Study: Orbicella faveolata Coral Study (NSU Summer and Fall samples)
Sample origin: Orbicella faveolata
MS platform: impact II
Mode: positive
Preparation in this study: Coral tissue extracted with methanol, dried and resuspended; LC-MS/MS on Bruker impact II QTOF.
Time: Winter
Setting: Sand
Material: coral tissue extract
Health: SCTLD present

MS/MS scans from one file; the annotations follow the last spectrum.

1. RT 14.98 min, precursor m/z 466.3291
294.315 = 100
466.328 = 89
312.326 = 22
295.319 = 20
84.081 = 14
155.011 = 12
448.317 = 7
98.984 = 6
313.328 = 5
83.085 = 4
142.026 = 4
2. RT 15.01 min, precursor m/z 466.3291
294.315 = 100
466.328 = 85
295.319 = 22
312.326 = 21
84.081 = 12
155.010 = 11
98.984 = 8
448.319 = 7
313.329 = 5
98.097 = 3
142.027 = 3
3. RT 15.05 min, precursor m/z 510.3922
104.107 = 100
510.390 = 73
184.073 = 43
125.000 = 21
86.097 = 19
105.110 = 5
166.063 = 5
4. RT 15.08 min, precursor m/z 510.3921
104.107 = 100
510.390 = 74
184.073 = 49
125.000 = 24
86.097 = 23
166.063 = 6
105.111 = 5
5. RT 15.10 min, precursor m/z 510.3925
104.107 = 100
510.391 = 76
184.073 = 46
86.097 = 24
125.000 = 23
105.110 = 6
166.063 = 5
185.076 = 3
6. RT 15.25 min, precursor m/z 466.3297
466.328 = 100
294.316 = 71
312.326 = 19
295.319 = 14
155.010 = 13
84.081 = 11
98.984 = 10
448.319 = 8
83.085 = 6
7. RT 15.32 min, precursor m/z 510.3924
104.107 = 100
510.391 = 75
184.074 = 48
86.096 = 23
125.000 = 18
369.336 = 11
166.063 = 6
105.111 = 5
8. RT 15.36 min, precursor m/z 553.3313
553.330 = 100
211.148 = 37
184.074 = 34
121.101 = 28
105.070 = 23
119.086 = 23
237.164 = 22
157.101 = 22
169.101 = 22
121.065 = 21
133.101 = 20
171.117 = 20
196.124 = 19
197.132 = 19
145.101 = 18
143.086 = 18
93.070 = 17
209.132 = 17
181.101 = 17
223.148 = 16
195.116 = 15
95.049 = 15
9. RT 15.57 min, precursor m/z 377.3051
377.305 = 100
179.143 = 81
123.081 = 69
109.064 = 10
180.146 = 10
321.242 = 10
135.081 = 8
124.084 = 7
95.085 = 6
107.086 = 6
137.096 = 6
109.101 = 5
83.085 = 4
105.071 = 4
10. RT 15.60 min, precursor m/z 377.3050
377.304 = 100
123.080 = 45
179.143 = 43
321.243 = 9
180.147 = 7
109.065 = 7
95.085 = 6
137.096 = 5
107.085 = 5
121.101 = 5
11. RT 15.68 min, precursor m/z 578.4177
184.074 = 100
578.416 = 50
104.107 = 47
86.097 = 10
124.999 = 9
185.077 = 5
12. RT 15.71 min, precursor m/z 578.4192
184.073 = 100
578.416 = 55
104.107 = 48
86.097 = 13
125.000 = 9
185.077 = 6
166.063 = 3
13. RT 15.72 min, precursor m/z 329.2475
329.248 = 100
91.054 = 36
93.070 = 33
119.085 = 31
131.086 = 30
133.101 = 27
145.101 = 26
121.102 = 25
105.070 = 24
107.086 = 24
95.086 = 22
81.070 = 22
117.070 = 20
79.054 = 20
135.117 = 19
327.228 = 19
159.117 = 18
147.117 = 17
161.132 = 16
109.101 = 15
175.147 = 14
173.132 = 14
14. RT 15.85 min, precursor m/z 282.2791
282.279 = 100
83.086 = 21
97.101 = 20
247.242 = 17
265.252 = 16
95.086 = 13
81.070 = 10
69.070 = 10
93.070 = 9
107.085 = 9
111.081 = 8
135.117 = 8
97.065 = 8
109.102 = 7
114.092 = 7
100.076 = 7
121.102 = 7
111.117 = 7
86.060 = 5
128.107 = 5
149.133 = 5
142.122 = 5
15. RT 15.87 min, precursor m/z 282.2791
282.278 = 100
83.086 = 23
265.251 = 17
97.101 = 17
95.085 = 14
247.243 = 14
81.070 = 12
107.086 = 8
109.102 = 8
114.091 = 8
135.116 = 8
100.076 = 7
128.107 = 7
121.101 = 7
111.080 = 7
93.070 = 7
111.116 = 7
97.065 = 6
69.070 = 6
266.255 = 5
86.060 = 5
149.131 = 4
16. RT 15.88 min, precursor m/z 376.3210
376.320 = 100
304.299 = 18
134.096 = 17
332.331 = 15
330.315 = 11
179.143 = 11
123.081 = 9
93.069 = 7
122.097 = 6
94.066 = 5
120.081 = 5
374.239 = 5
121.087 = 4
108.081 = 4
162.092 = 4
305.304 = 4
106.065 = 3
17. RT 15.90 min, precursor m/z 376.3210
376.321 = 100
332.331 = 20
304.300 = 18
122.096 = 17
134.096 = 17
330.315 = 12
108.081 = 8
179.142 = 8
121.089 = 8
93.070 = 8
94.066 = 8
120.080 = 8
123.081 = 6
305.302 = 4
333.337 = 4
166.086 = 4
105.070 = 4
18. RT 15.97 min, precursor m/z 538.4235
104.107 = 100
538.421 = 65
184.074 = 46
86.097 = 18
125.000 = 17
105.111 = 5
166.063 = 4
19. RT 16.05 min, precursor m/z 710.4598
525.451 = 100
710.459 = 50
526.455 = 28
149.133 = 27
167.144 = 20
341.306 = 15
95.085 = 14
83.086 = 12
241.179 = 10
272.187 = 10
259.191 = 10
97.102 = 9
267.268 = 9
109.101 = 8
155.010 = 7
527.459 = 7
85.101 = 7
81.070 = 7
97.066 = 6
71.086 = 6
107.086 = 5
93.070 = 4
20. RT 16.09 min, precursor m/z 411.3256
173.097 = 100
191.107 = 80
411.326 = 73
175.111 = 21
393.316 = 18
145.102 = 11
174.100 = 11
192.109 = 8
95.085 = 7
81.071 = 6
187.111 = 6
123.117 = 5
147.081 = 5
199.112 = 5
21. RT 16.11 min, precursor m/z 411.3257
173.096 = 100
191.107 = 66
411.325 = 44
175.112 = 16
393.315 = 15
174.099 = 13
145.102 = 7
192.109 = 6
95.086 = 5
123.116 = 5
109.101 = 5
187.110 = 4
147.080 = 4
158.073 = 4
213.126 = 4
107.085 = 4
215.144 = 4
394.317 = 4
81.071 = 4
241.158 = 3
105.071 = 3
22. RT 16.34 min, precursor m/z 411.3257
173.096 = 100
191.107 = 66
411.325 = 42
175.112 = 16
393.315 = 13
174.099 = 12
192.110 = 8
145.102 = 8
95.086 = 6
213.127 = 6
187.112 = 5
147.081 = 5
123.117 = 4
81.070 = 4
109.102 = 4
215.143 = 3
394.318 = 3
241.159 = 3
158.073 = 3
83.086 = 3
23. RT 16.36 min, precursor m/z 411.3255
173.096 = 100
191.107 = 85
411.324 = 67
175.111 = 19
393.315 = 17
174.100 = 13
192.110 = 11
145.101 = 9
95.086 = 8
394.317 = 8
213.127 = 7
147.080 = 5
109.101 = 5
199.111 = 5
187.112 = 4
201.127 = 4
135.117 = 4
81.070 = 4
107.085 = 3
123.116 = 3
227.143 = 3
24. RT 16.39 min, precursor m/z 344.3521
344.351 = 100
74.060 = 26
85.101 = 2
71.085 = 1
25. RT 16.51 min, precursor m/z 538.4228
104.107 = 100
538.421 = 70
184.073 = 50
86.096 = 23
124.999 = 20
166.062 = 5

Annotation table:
1 (466.3291): C23H49NO6P+; most likely C23H48NO6P as [M+H]+. No structure assigned.
Assigned peaks: 466.328 C23H49NO6P+ (precursor); 312.326 C20H42NO+; 294.315 C20H40N+; 155.011 C3H8O5P+; 98.984 H4O4P+; 84.081 C5H10N+; 83.085 C6H11+
Structure candidates for C23H48NO6P [M+H]+, most likely first: 9% CCCCCCCCC=CCCCCCCCCNCCOP(=O)(O)OCC(O)CO (in silico); 91% something else
2 (466.3291): C23H49NO6P+; most likely C23H48NO6P as [M+H]+. No structure assigned. Confidence 0.97.
Assigned peaks: 466.328 C23H49NO6P+ (precursor); 448.319 C23H47NO5P+ (H2O lost); 312.326 C20H42NO+; 294.315 C20H40N+; 155.010 C3H8O5P+; 98.984 H4O4P+; 84.081 C5H10N+
Structure candidates for C23H48NO6P [M+H]+, most likely first: 9% CCCCCCCCC=CCCCCCCCCNCCOP(=O)(O)OCC(O)CO (in silico); 91% something else
3 (510.3922): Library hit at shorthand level: LPC O-18:0 | C26H56NO6P | [M+H]+. Branching and the place of the chain on the backbone are not determined.
Assigned peaks: 510.390 C26H57NO6P+ (precursor); 184.073 C5H15NO4P+; 166.063 C5H13NO3P+; 125.000 C2H6O4P+; 104.107 C5H14NO+; 86.097 C5H12N+
4 (510.3921): [M+H]+ of LPC O-18:0, C26H56NO6P; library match, given at the level the spectrum supports. Branching and the place of the chain on the backbone are not determined.
Assigned peaks: 510.390 C26H57NO6P+ (precursor); 184.073 C5H15NO4P+; 166.063 C5H13NO3P+; 125.000 C2H6O4P+; 104.107 C5H14NO+; 86.097 C5H12N+
5 (510.3925): [M+H]+ of LPC O-18:0, C26H56NO6P; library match, given at the level the spectrum supports. The spectrum gives chain length, not branching or attachment site.
Assigned peaks: 510.391 C26H57NO6P+ (precursor); 184.073 C5H15NO4P+; 166.063 C5H13NO3P+; 125.000 C2H6O4P+; 104.107 C5H14NO+; 86.097 C5H12N+
6 (466.3297): C23H49NO6P+; most likely C23H48NO6P as [M+H]+. No structure assigned.
Assigned peaks: 466.328 C23H49NO6P+ (precursor); 448.319 C23H47NO5P+ (H2O lost); 312.326 C20H42NO+; 294.316 C20H40N+; 155.010 C3H8O5P+; 98.984 H4O4P+; 84.081 C5H10N+; 83.085 C6H11+
Structure candidates for C23H48NO6P [M+H]+, most likely first: 9% CCCCCCCCC=CCCCCCCCCNCCOP(=O)(O)OCC(O)CO (in silico); 91% something else
7 (510.3924): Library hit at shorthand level: LPC O-18:0 | C26H56NO6P | [M+H]+.
Assigned peaks: 510.391 C26H57NO6P+ (precursor); 184.074 C5H15NO4P+; 166.063 C5H13NO3P+; 125.000 C2H6O4P+; 104.107 C5H14NO+; 86.096 C5H12N+
8 (553.3313): Precursor ion composition C37H45O4+; no structure assigned.
Assigned peaks: 553.330 C37H45O4+ (precursor); 237.164 C18H21+; 223.148 C17H19+; 211.148 C16H19+; 209.132 C16H17+; 196.124 C15H16+•; 195.116 C15H15+; 184.074 C9H12O4+•; 181.101 C14H13+; 171.117 C13H15+; 169.101 C13H13+; 157.101 C12H13+; 145.101 C11H13+; 143.086 C11H11+; 133.101 C10H13+; 121.101 C9H13+; 121.065 C8H9O+; 119.086 C9H11+; 105.070 C8H9+; 95.049 C6H7O+; 93.070 C7H9+
9 (377.3051): Ion formula probably C24H41O3+.
Assigned peaks: 377.305 C24H41O3+ (precursor); 179.143 C12H19O+; 137.096 C9H13O+; 135.081 C9H11O+; 123.081 C8H11O+; 109.101 C8H13+; 109.064 C7H9O+; 107.086 C8H11+; 105.071 C8H9+; 95.085 C7H11+; 83.085 C6H11+
10 (377.3050): Ion formula probably C24H41O3+.
Assigned peaks: 377.304 C24H41O3+ (precursor); 321.243 C20H33O3+ (C4H8 lost); 179.143 C12H19O+; 137.096 C9H13O+; 123.080 C8H11O+; 121.101 C9H13+; 109.065 C7H9O+; 107.085 C8H11+; 95.085 C7H11+
11 (578.4177): Lipid: LPC 22:1 (C30H60NO7P, [M+H]+). Double-bond position and branching are not determined.
Assigned peaks: 578.416 C30H61NO7P+ (precursor); 184.074 C5H15NO4P+; 124.999 C2H6O4P+; 104.107 C5H14NO+; 86.097 C5H12N+
12 (578.4192): LPC 22:1, C30H60NO7P, [M+H]+; lysophosphatidylcholine by its class-specific fragments.
Assigned peaks: 578.416 C30H61NO7P+ (precursor); 184.073 C5H15NO4P+; 125.000 C2H6O4P+; 104.107 C5H14NO+; 86.097 C5H12N+
13 (329.2475): Ion formula C22H33O2+; adduct and structure open.
Assigned peaks: 329.248 C22H33O2+ (precursor); 175.147 C13H19+; 173.132 C13H17+; 161.132 C12H17+; 159.117 C12H15+; 147.117 C11H15+; 145.101 C11H13+; 135.117 C10H15+; 133.101 C10H13+; 131.086 C10H11+; 121.102 C9H13+; 119.085 C9H11+; 117.070 C9H9+; 109.101 C8H13+; 107.086 C8H11+; 105.070 C8H9+; 95.086 C7H11+; 93.070 C7H9+; 91.054 C7H7+; 81.070 C6H9+; 79.054 C6H7+
14 (282.2791): C18H35NO, seen as [M+H]+: FA 18:1 amide. Double-bond position and branching are not determined.
Assigned peaks: 282.279 C18H36NO+ (precursor); 265.252 C18H33O+ (NH3 lost); 247.242 C18H31+ (H2O + NH3 lost); 149.133 C11H17+; 142.122 C8H16NO+; 135.117 C10H15+; 128.107 C7H14NO+; 121.102 C9H13+; 114.092 C6H12NO+; 111.117 C8H15+; 111.081 C7H11O+; 109.102 C8H13+; 107.085 C8H11+; 100.076 C5H10NO+; 97.101 C7H13+; 97.065 C6H9O+; 95.086 C7H11+; 93.070 C7H9+; 86.060 C4H8NO+; 83.086 C6H11+; 81.070 C6H9+; 69.070 C5H9+
15 (282.2791): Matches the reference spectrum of FA 18:1 amide: C18H35NO, ion [M+H]+.
Assigned peaks: 282.278 C18H36NO+ (precursor); 247.243 C18H31+ (H2O + NH3 lost); 135.116 C10H15+; 128.107 C7H14NO+; 121.101 C9H13+; 114.091 C6H12NO+; 111.116 C8H15+; 111.080 C7H11O+; 109.102 C8H13+; 107.086 C8H11+; 100.076 C5H10NO+; 97.101 C7H13+; 97.065 C6H9O+; 95.085 C7H11+; 93.070 C7H9+; 86.060 C4H8NO+; 83.086 C6H11+; 81.070 C6H9+; 69.070 C5H9+
16 (376.3210): Ion formula C24H42NO2+; adduct and structure open.
Assigned peaks: 376.320 C24H42NO2+ (precursor); 332.331 C23H42N+ (CO2 lost); 330.315 C23H40N+ (CH2O2 lost); 304.299 C21H38N+ (C3H4O2 lost); 179.143 C12H19O+; 162.092 C10H12NO+; 134.096 C9H12N+; 123.081 C8H11O+; 122.097 C8H12N+; 120.081 C8H10N+; 108.081 C7H10N+; 106.065 C7H8N+; 94.066 C6H8N+
17 (376.3210): Ion formula C24H42NO2+; adduct and structure open. Confidence 0.98.
Assigned peaks: 376.321 C24H42NO2+ (precursor); 332.331 C23H42N+ (CO2 lost); 330.315 C23H40N+ (CH2O2 lost); 304.300 C21H38N+ (C3H4O2 lost); 179.142 C12H19O+; 166.086 C9H12NO2+; 134.096 C9H12N+; 123.081 C8H11O+; 122.096 C8H12N+; 121.089 C8H11N+•; 120.080 C8H10N+; 108.081 C7H10N+; 105.070 C8H9+; 94.066 C6H8N+; 93.070 C7H9+
18 (538.4235): Tentative: LPC O-20:0 (C28H60NO6P, [M+H]+).
Assigned peaks: 538.421 C28H61NO6P+ (precursor); 184.074 C5H15NO4P+; 166.063 C5H13NO3P+; 125.000 C2H6O4P+; 104.107 C5H14NO+; 86.097 C5H12N+
19 (710.4598): Ion formula C35H69NO11P+; adduct and structure open.
Assigned peaks: 710.459 C35H69NO11P+ (precursor); 525.451 C32H61O5+; 341.306 C21H41O3+; 267.268 C18H35O+; 259.191 C14H27O4+; 241.179 C14H25O3+; 167.144 C11H19O+; 155.010 C3H8O5P+; 149.133 C11H17+; 109.101 C8H13+; 107.086 C8H11+; 97.102 C7H13+; 97.066 C6H9O+; 95.085 C7H11+; 93.070 C7H9+; 85.101 C6H13+; 83.086 C6H11+; 81.070 C6H9+; 71.086 C5H11+
20 (411.3256): Ion formula C28H43O2+; adduct and structure open. Confidence 1.00.
Assigned peaks: 411.326 C28H43O2+ (precursor); 393.316 C28H41O+ (H2O lost); 199.112 C14H15O+; 191.107 C12H15O2+; 175.111 C12H15O+; 173.097 C12H13O+; 147.081 C10H11O+; 145.102 C11H13+; 123.117 C9H15+; 95.085 C7H11+; 81.071 C6H9+
21 (411.3257): C28H43O2+; most likely C28H42O2 as [M+H]+. No structure assigned. Confidence 0.96.
Assigned peaks: 411.325 C28H43O2+ (precursor); 393.315 C28H41O+ (H2O lost); 191.107 C12H15O2+; 175.112 C12H15O+; 173.096 C12H13O+; 147.080 C10H11O+; 145.102 C11H13+; 123.116 C9H15+; 109.101 C8H13+; 95.086 C7H11+
Structure candidates, most likely first: 18% C=C(CCC(C)C1CCC2C3=C(CCC21C)C1(C)CCC(O)CC1=CC3=O)C(C)C as [M+H]+ (in silico); 13% Ergosterol peroxide, CC(C)C(C)C=CC(C)C1CCC2C1(C)CCC1C23C=CC2(CC(O)CCC12C)OO3 as [M+H-H2O]+; 69% something else
22 (411.3257): C28H43O2+; most likely C28H42O2 as [M+H]+. No structure assigned. Likely class: Steroids and steroid derivatives. Confidence 0.96.
Assigned peaks: 411.325 C28H43O2+ (precursor); 393.315 C28H41O+ (H2O lost); 213.127 C15H17O+; 191.107 C12H15O2+; 187.112 C13H15O+; 175.112 C12H15O+; 173.096 C12H13O+; 147.081 C10H11O+; 145.102 C11H13+; 95.086 C7H11+
Structure candidates, most likely first: 18% C=C(CCC(C)C1CCC2C3=C(CCC21C)C1(C)CCC(O)CC1=CC3=O)C(C)C as [M+H]+ (in silico); 13% Ergosterol peroxide, CC(C)C(C)C=CC(C)C1CCC2C1(C)CCC1C23C=CC2(CC(O)CCC12C)OO3 as [M+H-H2O]+; 69% something else
23 (411.3255): Ion formula C28H43O2+; adduct and structure open.
Assigned peaks: 411.324 C28H43O2+ (precursor); 393.315 C28H41O+ (H2O lost); 213.127 C15H17O+; 201.127 C14H17O+; 199.111 C14H15O+; 191.107 C12H15O2+; 187.112 C13H15O+; 175.111 C12H15O+; 173.096 C12H13O+; 147.080 C10H11O+; 145.101 C11H13+; 109.101 C8H13+; 95.086 C7H11+
24 (344.3521): C21H46NO2+; most likely C21H45NO2 as [M+H]+. No structure assigned.
Assigned peaks: 344.351 C21H46NO2+ (precursor); 85.101 C6H13+; 74.060 C3H8NO+; 71.085 C5H11+
Structure candidates for C21H45NO2 [M+H]+, most likely first: 11% 1-amino-3-octadecoxypropan-2-ol, CCCCCCCCCCCCCCCCCCOCC(O)CN; 4% 2-amino-3-octadecoxypropan-1-ol, CCCCCCCCCCCCCCCCCCOCC(N)CO; 85% something else
25 (538.4228): Tentative: LPC O-20:0 (C28H60NO6P, [M+H]+).
Assigned peaks: 538.421 C28H61NO6P+ (precursor); 184.073 C5H15NO4P+; 124.999 C2H6O4P+; 104.107 C5H14NO+; 86.096 C5H12N+
